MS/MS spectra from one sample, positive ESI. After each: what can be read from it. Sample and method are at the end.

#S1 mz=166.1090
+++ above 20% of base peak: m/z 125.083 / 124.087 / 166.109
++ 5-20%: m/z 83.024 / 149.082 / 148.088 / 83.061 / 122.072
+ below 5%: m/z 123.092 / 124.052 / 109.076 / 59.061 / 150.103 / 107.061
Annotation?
The ion is C7H12N5+. Confidence 1.00. Elutes at 9.0 min.
Peaks: 83.061 C4H7N2+ loss of C3H5N3; 122.072 C6H8N3+ loss of CH4N2; 124.087 C6H10N3+ loss of CH2N2; 125.083 C5H9N4+ loss of C2H3N; 149.082 C7H9N4+ loss of NH3; 166.109 C7H12N5+ precursor

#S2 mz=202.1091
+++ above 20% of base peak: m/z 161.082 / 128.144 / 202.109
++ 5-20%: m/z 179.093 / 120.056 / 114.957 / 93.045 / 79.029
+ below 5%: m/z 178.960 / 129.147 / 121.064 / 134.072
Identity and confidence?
The ion is C10H12N5+. Confidence 1.00. Elutes at 9.0 min.
Peaks: 79.029 C4H3N2+; 93.045 C5H5N2+; 120.056 C6H6N3+ loss of C4H6N2; 161.082 C8H9N4+ loss of C2H3N; 202.109 C10H12N5+ precursor

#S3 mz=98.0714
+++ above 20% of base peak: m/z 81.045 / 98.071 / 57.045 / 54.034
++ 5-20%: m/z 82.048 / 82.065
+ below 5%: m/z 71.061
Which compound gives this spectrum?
The ion is C4H8N3+. Confidence 1.00. Elutes at 9.0 min.
Peaks: 54.034 C3H4N+ loss of CH4N2; 57.045 C2H5N2+ loss of C2H3N; 81.045 C4H5N2+ loss of NH3; 98.071 C4H8N3+ precursor

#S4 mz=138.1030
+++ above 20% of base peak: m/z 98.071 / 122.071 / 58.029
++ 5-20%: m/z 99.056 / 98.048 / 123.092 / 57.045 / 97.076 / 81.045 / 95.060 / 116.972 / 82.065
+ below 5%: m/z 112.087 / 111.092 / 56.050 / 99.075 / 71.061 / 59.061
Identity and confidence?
The ion is C7H12N3+. Confidence 0.99. Elutes at 9.0 min.
Peaks: 57.045 C2H5N2+ loss of C5H7N; 81.045 C4H5N2+ loss of C3H7N; 82.065 C5H8N+ loss of C2H4N2; 95.060 C5H7N2+ loss of C2H5N; 97.076 C5H9N2+ loss of C2H3N; 98.071 C4H8N3+ loss of C3H4; 112.087 C5H10N3+ loss of C2H2; 122.071 C6H8N3+ loss of CH4

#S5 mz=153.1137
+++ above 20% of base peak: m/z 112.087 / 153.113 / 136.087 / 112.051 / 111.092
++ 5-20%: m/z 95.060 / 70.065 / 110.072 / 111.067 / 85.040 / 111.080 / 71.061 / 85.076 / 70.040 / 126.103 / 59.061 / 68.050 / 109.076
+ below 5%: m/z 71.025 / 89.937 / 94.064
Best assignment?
The ion is C7H13N4+. Confidence 0.99. Elutes at 9.0 min.
Peaks: 59.061 C2H7N2+ loss of C5H6N2; 68.050 C4H6N+ loss of C3H7N3; 70.065 C4H8N+ loss of C3H5N3; 71.061 C3H7N2+ loss of C4H6N2; 85.076 C4H9N2+ loss of C3H4N2; 95.060 C5H7N2+ loss of C2H6N2; 109.076 C6H9N2+ loss of CH4N2; 110.072 C5H8N3+ loss of C2H5N; 111.067 C4H7N4+ loss of C3H6; 111.092 C6H11N2+ loss of CH2N2; 112.087 C5H10N3+ loss of C2H3N; 126.103 C6H12N3+ loss of HCN; 136.087 C7H10N3+ loss of NH3; 153.113 C7H13N4+ precursor

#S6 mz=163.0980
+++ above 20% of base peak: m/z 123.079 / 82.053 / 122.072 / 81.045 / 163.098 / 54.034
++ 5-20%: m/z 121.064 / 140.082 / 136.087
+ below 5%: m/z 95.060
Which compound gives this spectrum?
The ion is C8H11N4+. Confidence 1.00. Elutes at 9.0 min.
Peaks: 54.034 C3H4N+; 81.045 C4H5N2+ loss of C4H6N2; 121.064 C6H7N3+•; 122.072 C6H8N3+ loss of C2H3N; 123.079 C6H9N3+•; 136.087 C7H10N3+ loss of HCN; 163.098 C8H11N4+ precursor

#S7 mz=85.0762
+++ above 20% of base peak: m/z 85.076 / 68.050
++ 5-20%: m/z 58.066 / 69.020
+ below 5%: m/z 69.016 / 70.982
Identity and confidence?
The ion is C4H9N2+. Confidence 0.99. Elutes at 8.9 min.
Peaks: 58.066 C3H8N+ loss of HCN; 68.050 C4H6N+ loss of NH3; 85.076 C4H9N2+ precursor

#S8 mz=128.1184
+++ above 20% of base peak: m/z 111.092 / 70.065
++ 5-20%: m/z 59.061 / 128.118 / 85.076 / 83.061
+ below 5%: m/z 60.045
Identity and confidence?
The ion is C6H14N3+. Confidence 1.00. Elutes at 8.9 min.
Peaks: 59.061 C2H7N2+ loss of C4H7N; 70.065 C4H8N+ loss of C2H6N2; 83.061 C4H7N2+ loss of C2H7N; 85.076 C4H9N2+ loss of C2H5N; 111.092 C6H11N2+ loss of NH3; 128.118 C6H14N3+ precursor
Structure candidates for C6H13N3 [M+H]+, most likely first: 0.10 2-(2-methyl-4,5-dihydroimidazol-1-yl)ethanamine, CC1=NCCN1CCN; 0.90 something else

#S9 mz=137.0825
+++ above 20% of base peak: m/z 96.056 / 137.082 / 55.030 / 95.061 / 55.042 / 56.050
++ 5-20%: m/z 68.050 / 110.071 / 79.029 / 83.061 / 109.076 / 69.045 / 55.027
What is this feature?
The ion is C6H9N4+. Confidence 0.99. Elutes at 9.0 min.
Peaks: 55.030 C2H3N2+ loss of C4H6N2; 56.050 C3H6N+ loss of C3H3N3; 68.050 C4H6N+ loss of C2H3N3; 69.045 C3H5N2+ loss of C3H4N2; 79.029 C4H3N2+ loss of C2H6N2; 83.061 C4H7N2+ loss of C2H2N2; 95.061 C5H7N2+ loss of CH2N2; 96.056 C4H6N3+ loss of C2H3N; 110.071 C5H8N3+ loss of HCN; 137.082 C6H9N4+ precursor

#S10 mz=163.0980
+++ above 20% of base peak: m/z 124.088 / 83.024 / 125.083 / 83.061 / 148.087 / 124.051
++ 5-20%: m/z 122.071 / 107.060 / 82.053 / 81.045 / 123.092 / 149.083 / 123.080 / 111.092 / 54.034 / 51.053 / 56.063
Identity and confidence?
The ion is C8H11N4+. Confidence 0.98. Elutes at 9.0 min.
Peaks: 54.034 C3H4N+; 81.045 C4H5N2+ loss of C4H6N2; 83.061 C4H7N2+ loss of C4H4N2; 107.060 C6H7N2+ loss of C2H4N2; 122.071 C6H8N3+ loss of C2H3N; 123.092 C7H11N2+ loss of CN2; 124.088 C6H10N3+ loss of C2HN; 125.083 C5H9N4+ loss of C3H2; 149.083 C7H9N4+ loss of CH2

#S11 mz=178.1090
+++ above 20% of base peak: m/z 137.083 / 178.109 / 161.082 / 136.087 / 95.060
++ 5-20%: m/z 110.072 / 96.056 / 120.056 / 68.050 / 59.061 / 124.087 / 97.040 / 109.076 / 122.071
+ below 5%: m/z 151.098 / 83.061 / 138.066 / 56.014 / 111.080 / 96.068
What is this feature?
The ion is C8H12N5+. Confidence 1.00. Elutes at 9.0 min.
Peaks: 59.061 C2H7N2+; 68.050 C4H6N+; 83.061 C4H7N2+ loss of C4H5N3; 95.060 C5H7N2+ loss of C3H5N3; 96.056 C4H6N3+ loss of C4H6N2; 109.076 C6H9N2+ loss of C2H3N3; 110.072 C5H8N3+ loss of C3H4N2; 120.056 C6H6N3+ loss of C2H6N2; 122.071 C6H8N3+ loss of C2H4N2; 124.087 C6H10N3+ loss of C2H2N2; 136.087 C7H10N3+ loss of CH2N2; 137.083 C6H9N4+ loss of C2H3N; 151.098 C7H11N4+ loss of HCN; 161.082 C8H9N4+ loss of NH3; 178.109 C8H12N5+ precursor

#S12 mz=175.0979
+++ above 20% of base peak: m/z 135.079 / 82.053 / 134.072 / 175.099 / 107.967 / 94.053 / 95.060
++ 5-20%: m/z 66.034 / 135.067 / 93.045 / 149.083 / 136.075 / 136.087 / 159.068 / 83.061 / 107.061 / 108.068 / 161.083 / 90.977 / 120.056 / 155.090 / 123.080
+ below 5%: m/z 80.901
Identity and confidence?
The ion is C9H11N4+. Confidence 1.00. Elutes at 9.0 min.
Peaks: 66.034 C4H4N+; 83.061 C4H7N2+ loss of C5H4N2; 93.045 C5H5N2+ loss of C4H6N2; 94.053 C5H6N2+•; 95.060 C5H7N2+ loss of C4H4N2; 107.061 C6H7N2+ loss of C3H4N2; 120.056 C6H6N3+ loss of C3H5N; 134.072 C7H8N3+ loss of C2H3N; 135.067 C6H7N4+ loss of C3H4; 135.079 C7H9N3+•; 136.087 C7H10N3+ loss of C2HN; 149.083 C7H9N4+ loss of C2H2; 159.068 C8H7N4+ loss of CH4; 161.083 C8H9N4+ loss of CH2; 175.099 C9H11N4+ precursor

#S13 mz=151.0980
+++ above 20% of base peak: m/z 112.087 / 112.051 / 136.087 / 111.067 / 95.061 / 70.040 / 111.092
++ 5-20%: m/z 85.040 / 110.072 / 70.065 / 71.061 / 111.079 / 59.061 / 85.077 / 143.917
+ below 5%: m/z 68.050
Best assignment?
The ion is C7H11N4+. Confidence 0.98. Elutes at 8.9 min.
Peaks: 59.061 C2H7N2+ loss of C5H4N2; 68.050 C4H6N+ loss of C3H5N3; 70.065 C4H8N+ loss of C3H3N3; 71.061 C3H7N2+ loss of C4H4N2; 85.077 C4H9N2+ loss of C3H2N2; 95.061 C5H7N2+ loss of C2H4N2; 110.072 C5H8N3+ loss of C2H3N; 111.067 C4H7N4+ loss of C3H4; 111.092 C6H11N2+ loss of CN2; 112.087 C5H10N3+ loss of C2HN

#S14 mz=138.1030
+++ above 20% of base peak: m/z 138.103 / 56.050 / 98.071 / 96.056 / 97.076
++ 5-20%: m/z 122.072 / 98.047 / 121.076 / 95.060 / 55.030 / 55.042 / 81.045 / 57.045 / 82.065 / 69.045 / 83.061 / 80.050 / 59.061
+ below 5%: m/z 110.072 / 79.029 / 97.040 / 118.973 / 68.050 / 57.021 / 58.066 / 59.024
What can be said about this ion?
The ion is C7H12N3+. Confidence 0.99. Elutes at 9.0 min.
Peaks: 55.030 C2H3N2+ loss of C5H9N; 56.050 C3H6N+ loss of C4H6N2; 57.045 C2H5N2+ loss of C5H7N; 58.066 C3H8N+ loss of C4H4N2; 59.061 C2H7N2+ loss of C5H5N; 68.050 C4H6N+ loss of C3H6N2; 69.045 C3H5N2+ loss of C4H7N; 79.029 C4H3N2+ loss of C3H9N; 80.050 C5H6N+ loss of C2H6N2; 81.045 C4H5N2+ loss of C3H7N; 82.065 C5H8N+ loss of C2H4N2; 83.061 C4H7N2+ loss of C3H5N; 95.060 C5H7N2+ loss of C2H5N; 96.056 C4H6N3+ loss of C3H6; 97.076 C5H9N2+ loss of C2H3N; 98.071 C4H8N3+ loss of C3H4; 110.072 C5H8N3+ loss of C2H4; 121.076 C7H9N2+ loss of NH3; 122.072 C6H8N3+ loss of CH4; 138.103 C7H12N3+ precursor

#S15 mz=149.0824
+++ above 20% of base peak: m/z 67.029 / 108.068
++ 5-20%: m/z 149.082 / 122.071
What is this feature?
The ion is C7H9N4+. Confidence 1.00. Elutes at 9.0 min.
Peaks: 67.029 C3H3N2+ loss of C4H6N2; 108.068 C6H8N2+•; 122.071 C6H8N3+ loss of HCN; 149.082 C7H9N4+ precursor

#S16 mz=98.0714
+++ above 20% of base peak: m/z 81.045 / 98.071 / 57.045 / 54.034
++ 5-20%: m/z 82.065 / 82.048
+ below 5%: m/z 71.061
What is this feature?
The ion is C4H8N3+. Confidence 1.00. Elutes at 9.0 min.
Peaks: 54.034 C3H4N+ loss of CH4N2; 57.045 C2H5N2+ loss of C2H3N; 81.045 C4H5N2+ loss of NH3; 98.071 C4H8N3+ precursor

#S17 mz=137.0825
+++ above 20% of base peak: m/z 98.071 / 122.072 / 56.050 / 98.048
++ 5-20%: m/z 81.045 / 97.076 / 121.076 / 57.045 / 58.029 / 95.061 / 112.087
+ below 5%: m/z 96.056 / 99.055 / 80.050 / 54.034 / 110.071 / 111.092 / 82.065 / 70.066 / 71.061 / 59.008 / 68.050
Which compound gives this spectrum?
The ion is C6H9N4+. Confidence 0.99. Elutes at 9.0 min.
Peaks: 56.050 C3H6N+ loss of C3H3N3; 57.045 C2H5N2+ loss of C4H4N2; 80.050 C5H6N+ loss of CH3N3; 81.045 C4H5N2+ loss of C2H4N2; 95.061 C5H7N2+ loss of CH2N2; 96.056 C4H6N3+ loss of C2H3N; 97.076 C5H9N2+ loss of CN2; 98.071 C4H8N3+ loss of C2HN

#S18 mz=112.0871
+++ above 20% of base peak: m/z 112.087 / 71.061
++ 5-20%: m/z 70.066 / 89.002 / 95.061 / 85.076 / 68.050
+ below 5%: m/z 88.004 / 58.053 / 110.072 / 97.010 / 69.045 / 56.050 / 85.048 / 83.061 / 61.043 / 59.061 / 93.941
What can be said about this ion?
The ion is C5H10N3+. Likely class: Azoles. Confidence 1.00. Elutes at 9.0 min.
Peaks: 56.050 C3H6N+ loss of C2H4N2; 59.061 C2H7N2+ loss of C3H3N; 68.050 C4H6N+ loss of CH4N2; 69.045 C3H5N2+ loss of C2H5N; 70.066 C4H8N+ loss of CH2N2; 71.061 C3H7N2+ loss of C2H3N; 83.061 C4H7N2+ loss of CH3N; 85.076 C4H9N2+ loss of HCN; 95.061 C5H7N2+ loss of NH3; 112.087 C5H10N3+ precursor

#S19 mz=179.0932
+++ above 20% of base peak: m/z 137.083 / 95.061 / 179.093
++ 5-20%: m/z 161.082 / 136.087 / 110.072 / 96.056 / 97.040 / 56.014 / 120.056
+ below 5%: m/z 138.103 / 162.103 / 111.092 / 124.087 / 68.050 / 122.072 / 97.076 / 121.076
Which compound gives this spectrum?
Ion C8H11N4O+, likely [M+H]+ of C8H10N4O; structure open. Confidence 0.83. Elutes at 9.0 min.
Peaks: 56.014 C2H2NO+; 68.050 C4H6N+; 95.061 C5H7N2+ loss of C3H4N2O; 96.056 C4H6N3+ loss of C4H5NO; 97.040 C4H5N2O+ loss of C4H6N2; 97.076 C5H9N2+ loss of C3H2N2O; 110.072 C5H8N3+ loss of C3H3NO; 111.092 C6H11N2+ loss of C2N2O; 120.056 C6H6N3+ loss of C2H5NO; 122.072 C6H8N3+ loss of C2H3NO; 124.087 C6H10N3+ loss of C2HNO; 136.087 C7H10N3+ loss of HNCO; 137.083 C6H9N4+ loss of C2H2O; 161.082 C8H9N4+ loss of H2O; 179.093 C8H11N4O+ precursor

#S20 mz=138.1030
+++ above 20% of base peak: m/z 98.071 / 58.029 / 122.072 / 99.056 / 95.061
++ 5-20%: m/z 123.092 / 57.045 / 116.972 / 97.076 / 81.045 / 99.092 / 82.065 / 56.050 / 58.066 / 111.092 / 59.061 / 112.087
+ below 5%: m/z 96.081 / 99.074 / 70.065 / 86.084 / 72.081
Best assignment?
The ion is C7H12N3+. Confidence 0.99. Elutes at 9.0 min.
Peaks: 56.050 C3H6N+ loss of C4H6N2; 57.045 C2H5N2+ loss of C5H7N; 58.066 C3H8N+ loss of C4H4N2; 59.061 C2H7N2+ loss of C5H5N; 70.065 C4H8N+ loss of C3H4N2; 81.045 C4H5N2+ loss of C3H7N; 82.065 C5H8N+ loss of C2H4N2; 95.061 C5H7N2+ loss of C2H5N; 96.081 C6H10N+ loss of CH2N2; 97.076 C5H9N2+ loss of C2H3N; 98.071 C4H8N3+ loss of C3H4; 99.092 C5H11N2+ loss of C2HN; 111.092 C6H11N2+ loss of HCN; 112.087 C5H10N3+ loss of C2H2; 122.072 C6H8N3+ loss of CH4

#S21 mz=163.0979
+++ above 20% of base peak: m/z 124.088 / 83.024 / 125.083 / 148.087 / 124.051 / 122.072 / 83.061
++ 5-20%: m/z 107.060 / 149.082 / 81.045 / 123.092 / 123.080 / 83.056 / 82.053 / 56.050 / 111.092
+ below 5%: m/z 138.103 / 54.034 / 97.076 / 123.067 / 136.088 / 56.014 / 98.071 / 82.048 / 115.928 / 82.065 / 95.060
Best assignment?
The ion is C8H11N4+. Confidence 0.98. Elutes at 9.0 min.
Peaks: 54.034 C3H4N+; 56.050 C3H6N+; 81.045 C4H5N2+ loss of C4H6N2; 83.061 C4H7N2+ loss of C4H4N2; 97.076 C5H9N2+ loss of C3H2N2; 107.060 C6H7N2+ loss of C2H4N2; 122.072 C6H8N3+ loss of C2H3N; 123.067 C5H7N4+ loss of C3H4; 123.092 C7H11N2+ loss of CN2; 124.088 C6H10N3+ loss of C2HN; 125.083 C5H9N4+ loss of C3H2; 136.088 C7H10N3+ loss of HCN; 149.082 C7H9N4+ loss of CH2

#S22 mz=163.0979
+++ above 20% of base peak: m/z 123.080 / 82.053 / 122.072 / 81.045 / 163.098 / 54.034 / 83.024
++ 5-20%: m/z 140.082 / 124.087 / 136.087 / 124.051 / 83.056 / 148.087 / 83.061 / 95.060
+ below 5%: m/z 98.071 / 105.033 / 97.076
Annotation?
The ion is C8H11N4+. Confidence 1.00. Elutes at 8.9 min.
Peaks: 54.034 C3H4N+; 81.045 C4H5N2+ loss of C4H6N2; 83.061 C4H7N2+ loss of C4H4N2; 95.060 C5H7N2+ loss of C3H4N2; 122.072 C6H8N3+ loss of C2H3N; 123.080 C6H9N3+•; 124.087 C6H10N3+ loss of C2HN; 136.087 C7H10N3+ loss of HCN; 163.098 C8H11N4+ precursor

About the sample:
Organism: Homo sapiens
Instrument: Q Exactive
Sample: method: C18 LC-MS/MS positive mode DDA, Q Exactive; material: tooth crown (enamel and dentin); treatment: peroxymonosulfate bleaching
Study: phase 3 300 human teeth samples
Accession: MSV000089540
